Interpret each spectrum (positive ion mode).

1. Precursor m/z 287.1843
95.0856 207 C7H11+
109.1013 258 C8H13+
119.0852 95 C9H11+
133.1016 97 C10H13+
149.0122 117
173.1317 114 C13H17+
179.1064 307
193.1220 117 C12H17O2+
197.1169 471 C11H17O3+
215.1430 197 C15H19O+
222.9933 278
233.1531 404 C15H21O2+
240.1704 202
269.1739 999 C15H25O4+
Best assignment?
Ion C15H27O5+, likely [M+H]+ of C15H26O5; structure open. (p = 0.90). It comes off at 3.4 min.

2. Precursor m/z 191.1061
67.0544 42 C5H7+
79.0542 66 C6H7+
93.0699 73 C7H9+
105.9629 282
107.0855 79 C8H11+
119.0856 122 C9H11+
131.0855 150 C10H11+
135.1167 389 C10H15+
145.1011 183 C11H13+
149.0960 125 C10H13O+
149.9527 103
163.1116 999 C11H15O+
167.9633 49
191.1064 242 C12H15O2+ (precursor)
Which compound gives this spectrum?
Ion formula C12H15O2+; adduct and structure open. (p = 1.00). It comes off at 3.4 min.

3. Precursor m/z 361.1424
255.1165 196 C20H15+
261.1264 119 C19H17O+
269.0960 409 C20H13O+
273.1271 293 C20H17O+
281.1333 167 C22H17+
287.1068 999 C20H15O2+
295.1122 181 C22H15O+
299.1427 245 C22H19O+
305.1175 247 C20H17O3+
307.1119 252 C23H15O+
317.1536 256 C22H21O2+
325.1221 789 C23H17O2+
343.1327 548 C23H19O3+
361.1443 220 C23H21O4+ (precursor)
Best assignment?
Tentative composition C23H21O4+. (p = 0.85). It comes off at 3.4 min.

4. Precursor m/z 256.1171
85.0648 47 C5H9O+
113.0707 78
134.0964 484 C9H12N+
152.1069 419 C9H14NO+
164.1067 116 C10H14NO+
171.0211 81
189.0321 65
192.1017 136 C11H14NO2+
198.1124 999 C10H16NO3+
210.1123 642 C11H16NO3+
215.0117 50
238.1072 174 C12H16NO4+
238.1545 46
256.1185 195 C12H18NO5+ (precursor)
Annotation?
Ion C12H18NO5+, likely [M+H]+ of C12H17NO5; structure open. (p = 0.96). It comes off at 3.4 min.

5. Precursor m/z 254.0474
69.0336 51 C4H5O+
81.0698 43 C6H9+
109.1013 32
149.0122 40
152.0166 32
163.0627 102 C9H9NO2+•
164.0706 45 C9H10NO2+
166.0322 118 C8H8NOS+
178.0497 91 C9H8NO3+
194.0271 999 C9H8NO2S+
208.0433 65 C10H10NO2S+
212.0372 89 C9H10NO3S+
213.0021 61
254.0479 882 C11H12NO4S+ (precursor)
Identity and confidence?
Ion C11H12NO4S+, likely [M+H]+ of C11H11NO4S; structure open. (p = 0.73). It comes off at 3.4 min.

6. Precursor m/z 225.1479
95.0855 323 C7H11+
105.0698 131 C8H9+
107.0855 294 C8H11+
109.1012 125 C8H13+
119.0856 342 C9H11+
121.1012 186 C9H13+
123.0804 248 C8H11O+
137.1325 173 C10H17+
141.0909 162 C8H13O2+
151.1481 289 C11H19+
161.1324 870 C12H17+
179.1429 999 C12H19O+
207.1378 288 C13H19O2+
225.1483 394 C13H21O3+ (precursor)
Which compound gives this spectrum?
Ion C13H21O3+, likely [M+H]+ of C13H20O3; structure open. (p = 0.70). It comes off at 3.4 min.

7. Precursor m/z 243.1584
105.0699 76 C8H9+
119.0855 501 C9H11+
133.1011 149 C10H13+
137.0962 114 C9H13O+
161.0958 293 C11H13O+
161.1325 293 C12H17+
165.0910 565 C10H13O2+
179.1066 999 C11H15O2+
179.1428 91 C12H19O+
189.0909 170
207.1021 176
207.1384 81 C13H19O2+
225.1115 83
225.1481 86 C13H21O3+
What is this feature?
Ion C13H23O4+, likely [M+H]+ of C13H22O4; structure open. (p = 0.93). It comes off at 3.4 min.

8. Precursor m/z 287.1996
81.0699 62 C6H9+
105.0699 202 C8H9+
107.0855 66 C8H11+
119.0856 58 C9H11+
131.0856 85 C10H11+
133.1010 75 C10H13+
145.1011 61 C11H13+
155.0856 71 C12H11+
157.1013 87 C12H13+
225.1631 69 C17H21+
243.1741 66 C17H23O+
251.1792 178 C19H23+
269.1896 210 C19H25O+
287.2001 999 C19H27O2+ (precursor)
What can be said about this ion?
Ion formula C19H27O2+; adduct and structure open. (p = 1.00). It comes off at 3.4 min.

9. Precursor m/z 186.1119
55.0545 22
83.0855 70 C6H11+
84.9598 20
97.0074 28
126.0913 999 C7H12NO+
145.0075 60
162.9892 31
163.0181 151
168.1018 51 C9H14NO2+
186.1124 480 C9H16NO3+ (precursor)
What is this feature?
Ion C9H16NO3+, likely [M+H]+ of C9H15NO3; structure open. (p = 0.92). It comes off at 3.5 min.

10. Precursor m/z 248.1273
71.0492 41 C4H7O+
86.0964 46 C5H12N+
91.0544 129 C7H7+
98.0600 961 C5H8NO+
99.0440 128 C5H7O2+
105.0699 347 C8H9+
116.0706 999 C5H10NO2+
121.0646 49 C8H9O+
123.0438 63 C7H7O2+
133.0646 62 C9H9O+
137.0598 110 C8H9O2+
229.1985 46
230.1176 200 C14H16NO2+
248.1277 986 C14H18NO3+ (precursor)
Identity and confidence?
Ion formula C14H18NO3+; adduct and structure open. Likely class: Carboxylic acids and derivatives. (p = 0.98). It comes off at 3.6 min.

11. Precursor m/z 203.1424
119.0855 534 C9H11+
133.0648 21
157.1013 28
159.1168 999 C12H15+
161.0294 32
163.0179 52
185.1324 42 C14H17+
203.1429 326 C14H19O+ (precursor)
What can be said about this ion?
Ion formula C14H19O+; adduct and structure open. (p = 0.99). It comes off at 3.6 min.

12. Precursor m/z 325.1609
123.0443 37
126.0915 27
137.0596 42 C8H9O2+
164.0702 67
182.0811 37
224.0235 38
263.1615 999 C14H24NaO3+
307.1513 230 C15H24NaO5+
325.1610 192 C15H26NaO6+ (precursor)
What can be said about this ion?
Ion C15H26NaO6+, likely [M+Na]+ of C15H26O6; structure open. (p = 0.96). It comes off at 3.6 min.

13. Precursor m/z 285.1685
81.0700 252 C6H9+
82.0651 345
95.0855 368 C7H11+
115.0754 999 C6H11O2+
119.0856 462 C9H11+
140.1434 302
159.1167 874 C12H15+
175.1484 145 C13H19+
197.1325 237
203.1432 846 C14H19O+
221.1533 367 C14H21O2+
231.1379 244 C15H19O2+
239.1432 268
266.1849 197
Annotation?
Ion formula C15H25O5+; adduct and structure open. (p = 0.99). It comes off at 3.6 min.

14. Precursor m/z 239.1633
69.0336 277 C4H5O+
81.0698 122 C6H9+
95.0855 141 C7H11+
109.1014 123 C8H13+
119.0855 216 C9H11+
123.0803 420 C8H11O+
133.1015 101 C10H13+
137.0961 124 C9H13O+
175.1484 417 C13H19+
177.9922 126
179.1066 999 C11H15O2+
193.1586 559 C13H21O+
203.1436 103 C14H19O+
221.1534 145 C14H21O2+
Annotation?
Ion C14H23O3+, likely [M+H]+ of C14H22O3; structure open. (p = 0.93). It comes off at 3.6 min.

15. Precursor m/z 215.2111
85.1013 48 C6H13+
86.0964 999 C5H12N+
95.0854 66 C7H11+
103.1229 135 C5H15N2+
113.0960 109 C7H13O+
128.1432 101 C8H18N+
133.9268 92
141.0909 267
150.9655 65
151.9376 186
179.1063 63
197.1171 322
198.1851 573 C12H24NO+
215.2116 898 C12H27N2O+ (precursor)
Identity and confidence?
Ion C12H27N2O+, likely [M+H]+ of C12H26N2O; structure open. Likely class: Carboximidic acids and derivatives. (p = 0.95). It comes off at 3.6 min.

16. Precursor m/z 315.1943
84.0808 85
95.0855 84 C7H11+
107.0855 88 C8H11+
155.0854 75 C12H11+
195.1168 72 C15H15+
209.1319 128 C16H17+
211.1479 227 C16H19+
241.1945 193 C18H25+
251.1792 498 C19H23+
257.1531 80 C17H21O2+
269.1895 999 C19H25O+
287.2004 119 C19H27O2+
297.1844 230 C20H25O2+
315.1970 351 C20H27O3+ (precursor)
Which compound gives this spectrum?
Ion formula C20H27O3+; adduct and structure open. Likely class: Prenol lipids. (p = 1.00). It comes off at 3.6 min.

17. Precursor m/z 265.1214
107.0491 999 C7H7O+
121.0648 236 C8H9O+
133.0647 303 C9H9O+
145.0647 67 C10H9O+
157.0648 43 C11H9O+
171.0803 137 C12H11O+
210.0671 45
219.0804 67 C16H11O+
223.0750 73 C15H11O2+
236.0826 61
237.0908 125 C16H13O2+
247.1114 64 C18H15O+
250.0987 60
265.1221 449 C18H17O2+ (precursor)
Annotation?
Ion formula C18H17O2+; adduct and structure open. (p = 1.00). It comes off at 3.7 min.

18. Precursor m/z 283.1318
107.0491 999 C7H7O+
121.0648 210 C8H9O+
133.0647 185 C9H9O+
145.0647 225 C10H9O+
157.0648 32 C11H9O+
159.0804 61 C11H11O+
171.0803 141 C12H11O+
219.0799 43
223.0751 55
236.0829 45
237.0908 120
247.1113 46
250.0984 43
265.1219 257 C18H17O2+
What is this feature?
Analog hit: Enterodiol | OCC(Cc1cccc(O)c1)C(CO)Cc1cccc(O)c1 | [M+H-H2O]+ | delta -2.0157 | -H2. Ion formula C18H19O3+. The formula is firmer than the structure. It comes off at 3.7 min.

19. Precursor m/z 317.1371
105.0701 22
107.0491 666 C7H7O+
133.0648 999 C9H9O+
145.0650 220 C10H9O+
161.0594 179 C10H9O2+
179.0704 78 C10H11O3+
187.0751 479 C12H11O2+
205.0860 138 C12H13O3+
235.1120 60 C17H15O+
239.1064 182 C16H15O2+
253.1955 25
263.1064 471 C18H15O2+
271.2050 59
281.1170 582 C18H17O3+
Which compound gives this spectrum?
Ion formula C18H21O5+; adduct and structure open. (p = 1.00). It comes off at 3.8 min.

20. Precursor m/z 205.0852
145.0072 29
145.0647 999 C10H9O+
159.0804 188 C11H11O+
163.0178 76
181.0288 23
187.0752 494 C12H11O2+
205.0858 403 C12H13O3+ (precursor)
What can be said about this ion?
Ion formula C12H13O3+; adduct and structure open. (p = 1.00). It comes off at 3.8 min.

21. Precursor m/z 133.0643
70.0652 6
75.0098 13
79.0542 8
84.0149 53
86.0965 12
90.0147 7
93.0203 53
99.0201 19
105.0699 229 C8H9+
106.0654 8
112.0278 25
115.0864 16
116.0703 6
133.0647 999 C9H9O+ (precursor)
Annotation?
Ion formula C9H9O+; adduct and structure open. (p = 0.94). It comes off at 3.8 min.

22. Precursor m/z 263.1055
107.0491 22 C7H7O+
119.0490 36 C8H7O+
131.0490 33 C9H7O+
135.0440 57 C8H7O2+
169.0647 34 C12H9O+
217.1014 57 C17H13+
220.0887 16
221.0958 20 C16H13O+
233.0957 53 C17H13O+
235.1114 141 C17H15O+
245.0958 415 C18H13O+
248.0829 141 C17H12O2+•
261.0909 39
263.1062 999 C18H15O2+ (precursor)
Identity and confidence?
Ion formula C18H15O2+; adduct and structure open. (p = 1.00). It comes off at 3.8 min.

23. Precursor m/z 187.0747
88.0215 102
113.9636 63
116.9630 26
131.0859 58 C10H11+
134.9734 22
144.0551 22
145.0076 62
145.0648 594 C10H9O+
145.1007 56
145.9166 59
159.0803 171 C11H11O+
163.0179 148
164.9843 205
187.0751 999 C12H11O2+ (precursor)
What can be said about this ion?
Ion formula C12H11O2+; adduct and structure open. (p = 0.99). It comes off at 3.8 min.

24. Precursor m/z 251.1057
107.0491 999 C7H7O+
157.0647 110 C11H9O+
233.0966 25
251.1053 241 C17H15O2+ (precursor)
Annotation?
Ion formula C17H15O2+; adduct and structure open. (p = 0.99). It comes off at 3.8 min.

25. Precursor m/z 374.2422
84.0811 28
86.0963 28
110.0714 199 C5H8N3+
133.0648 49 C9H9O+
156.0768 679 C6H10N3O2+
161.0597 78 C10H9O2+
170.0598 275 C11H8NO+
189.0542 210 C11H9O3+
190.0582 34
219.1741 999 C15H23O+
269.1899 104 C19H25O+
315.1953 50 C20H27O3+
333.1684 31
333.2046 89
Best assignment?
Ion C21H32N3O3+, likely [M+H]+ of C21H31N3O3; structure open. Likely class: Carboxylic acids and derivatives. (p = 0.93). It comes off at 3.8 min.
Structure candidates for C21H31N3O3 [M+H]+, most likely first: CC(C)(C)c1cc(CNC(Cc2cnc[nH]2)C(=O)O)cc(C(C)(C)C)c1O (in silico) 20%; none of these 80%

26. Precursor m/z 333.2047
147.0802 95 C10H11O+
149.0962 174 C10H13O+
209.1322 90
213.1272 234
215.1425 86
227.1430 70
241.1947 105 C18H25+
251.1793 124 C19H23+
269.1896 999 C19H25O+
271.2052 122 C19H27O+
287.2004 113 C19H27O2+
297.1844 143 C20H25O2+
315.1951 876 C20H27O3+
333.2055 521 C20H29O4+ (precursor)
What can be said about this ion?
Level 3: related to the [M+H]+ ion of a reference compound, C=CC1(C)CC(O)C2(CCC3C(C)(C(=O)O)CCCC3(C)C2=O)C1, with -H2 (-2.0157 Da). Likely C20H28O4, observed as [M+H]+. Treat the relationship as a lead only. It comes off at 3.8 min.

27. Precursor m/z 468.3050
110.0712 349 C5H8N3+
156.0768 999 C6H10N3O2+
344.1721 24
422.3003 29
468.3065 246 C24H42N3O6+ (precursor)
Annotation?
Ion formula C24H42N3O6+; adduct and structure open. (p = 1.00). It comes off at 3.9 min.

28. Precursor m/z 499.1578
85.0284 66 C4H5O2+
133.0648 999 C9H9O+
245.0448 158 C13H9O5+
259.0598 242 C14H11O5+
325.0697 55 C18H13O6+
337.1060 96 C20H17O5+
343.0809 206 C18H15O7+
347.0909 65 C21H15O5+
361.0910 73 C18H17O8+
364.0935 62
365.1014 78 C21H17O6+
379.1169 59 C22H19O6+
463.1377 103 C26H23O8+
481.1498 74 C26H25O9+
What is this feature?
Ion formula C26H27O10+; adduct and structure open. (p = 0.92). It comes off at 4.0 min.

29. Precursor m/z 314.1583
55.0546 68 C4H7+
81.0699 25
83.0855 209 C6H11+
121.1012 23
126.0913 999 C7H12NO+
186.1121 24
196.1330 75 C11H18NO2+
217.0501 32
224.1275 21
236.1278 197 C13H18NO3+
250.1437 99 C14H20NO3+
278.1379 108 C15H20NO4+
296.1489 51 C15H22NO5+
314.1618 45 C15H24NO6+ (precursor)
What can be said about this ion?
Ion formula C15H24NO6+; adduct and structure open. Likely class: Carboxylic acids and derivatives. (p = 0.97). It comes off at 4.0 min.

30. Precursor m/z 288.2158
81.0700 37
95.0857 41 C7H11+
109.1013 46 C8H13+
224.2007 999 C14H26NO+
224.9908 20
230.1204 47
242.2112 776 C14H28NO2+
270.2418 39
Which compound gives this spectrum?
Ion formula C15H30NO4+; adduct and structure open. Likely class: Carboxylic acids and derivatives. (p = 1.00). It comes off at 4.2 min.

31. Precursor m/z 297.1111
107.0490 60 C7H7O+
123.0439 41 C7H7O2+
133.0647 999 C9H9O+
145.0648 22 C10H9O+
149.0597 29 C9H9O2+
165.0546 105 C9H9O3+
251.1065 25 C17H15O2+
251.1792 23
261.0911 26 C18H13O2+
279.1013 126 C18H15O3+
297.1116 172 C18H17O4+ (precursor)
Best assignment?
Level 3: related to the [M+H-H2O]+ ion of Enterolactone, O=C1OCC(Cc2cccc(O)c2)C1Cc1cccc(O)c1, with +O (+15.9949 Da). Ion formula C18H17O4+. Probably an extra oxygen (hydroxylated or oxidized form); the site is not known. It comes off at 4.2 min.

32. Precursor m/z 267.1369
107.0490 999 C7H7O+
121.0648 144 C8H9O+
133.0647 334 C9H9O+
135.0804 53 C9H11O+
145.0648 20
147.0803 227 C10H11O+
159.0804 191 C11H11O+
161.0960 22
173.0960 86 C12H13O+
267.1375 128 C18H19O2+ (precursor)
Identity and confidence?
Ion formula C18H19O2+; adduct and structure open. (p = 1.00). It comes off at 4.2 min.

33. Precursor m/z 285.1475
81.0696 84 C6H9+
95.0856 130 C7H11+
107.0491 999 C7H7O+
107.0855 52 C8H11+
109.1012 95 C8H13+
121.0647 225 C8H9O+
133.0647 290 C9H9O+
133.1013 44 C10H13+
147.0803 167 C10H11O+
159.0807 192 C11H11O+
169.0865 178 C9H13O3+
173.0956 97 C12H13O+
239.1787 123
267.1736 101
Identity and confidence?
Ion formula C18H21O3+; adduct and structure open. (p = 1.00). It comes off at 4.2 min.

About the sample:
Organism or sample type: Mandrillus sphinx
Acquired on: Q Exactive
Sample: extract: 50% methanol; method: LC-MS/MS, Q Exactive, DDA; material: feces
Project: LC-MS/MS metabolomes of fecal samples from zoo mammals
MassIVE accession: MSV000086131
